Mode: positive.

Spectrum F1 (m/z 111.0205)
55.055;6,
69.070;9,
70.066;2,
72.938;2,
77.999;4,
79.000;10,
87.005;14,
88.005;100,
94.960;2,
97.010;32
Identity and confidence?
No annotation. Elutes at 21.1 min.

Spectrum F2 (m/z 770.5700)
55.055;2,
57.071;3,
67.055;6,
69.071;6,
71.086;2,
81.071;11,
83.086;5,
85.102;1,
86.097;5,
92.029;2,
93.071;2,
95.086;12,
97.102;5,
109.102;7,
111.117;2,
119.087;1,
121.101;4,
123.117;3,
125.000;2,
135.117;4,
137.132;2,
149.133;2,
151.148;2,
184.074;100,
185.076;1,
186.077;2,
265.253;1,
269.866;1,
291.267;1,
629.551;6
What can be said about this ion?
Tentative composition C43H81NO8P+. This ion alone may not settle the call. Elutes at 21.2 min.
Peaks:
- m/z 184.074 C5H15NO4P+
- m/z 121.101 C9H13+
- m/z 109.102 C8H13+
- m/z 97.102 C7H13+
- m/z 95.086 C7H11+
- m/z 86.097 C5H12N+
- m/z 83.086 C6H11+
- m/z 81.071 C6H9+
- m/z 69.071 C5H9+
- m/z 67.055 C5H7+

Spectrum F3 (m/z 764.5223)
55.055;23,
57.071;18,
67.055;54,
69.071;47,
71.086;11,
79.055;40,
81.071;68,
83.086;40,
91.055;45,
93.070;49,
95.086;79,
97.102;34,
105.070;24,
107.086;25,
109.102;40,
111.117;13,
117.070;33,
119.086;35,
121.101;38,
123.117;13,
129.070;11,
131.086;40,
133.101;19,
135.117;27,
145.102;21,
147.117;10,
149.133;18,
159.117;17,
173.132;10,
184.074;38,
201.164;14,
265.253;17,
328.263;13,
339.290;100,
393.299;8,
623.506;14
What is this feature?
Ion formula C43H75NO8P+; adduct and structure open. Elutes at 21.0 min.
Peaks:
- m/z 623.506 C41H67O4+ loss of C2H8NO4P
- m/z 339.290 C21H39O3+
- m/z 265.253 C18H33O+
- m/z 201.164 C15H21+
- m/z 184.074 C5H15NO4P+
- m/z 173.132 C13H17+
- m/z 159.117 C12H15+
- m/z 149.133 C11H17+
- m/z 147.117 C11H15+
- m/z 145.102 C11H13+
- m/z 135.117 C10H15+
- m/z 133.101 C10H13+
- m/z 131.086 C10H11+
- m/z 129.070 C10H9+
- m/z 123.117 C9H15+
- m/z 121.101 C9H13+
- m/z 119.086 C9H11+
- m/z 117.070 C9H9+
- m/z 111.117 C8H15+
- m/z 109.102 C8H13+
- m/z 107.086 C8H11+
- m/z 105.070 C8H9+
- m/z 97.102 C7H13+
- m/z 95.086 C7H11+
- m/z 93.070 C7H9+
- m/z 91.055 C7H7+
- m/z 83.086 C6H11+
- m/z 81.071 C6H9+
- m/z 79.055 C6H7+
- m/z 71.086 C5H11+
- m/z 69.071 C5H9+
- m/z 67.055 C5H7+
- m/z 57.071 C4H9+
- m/z 55.055 C4H7+

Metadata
Organism or sample type: Caenorhabditis elegans
MS platform: Q Exactive HF
Material: spent medium (exo-metabolome)
Method: MS2 acquisition: top5
Genotype: glo-1 null mutant
Project: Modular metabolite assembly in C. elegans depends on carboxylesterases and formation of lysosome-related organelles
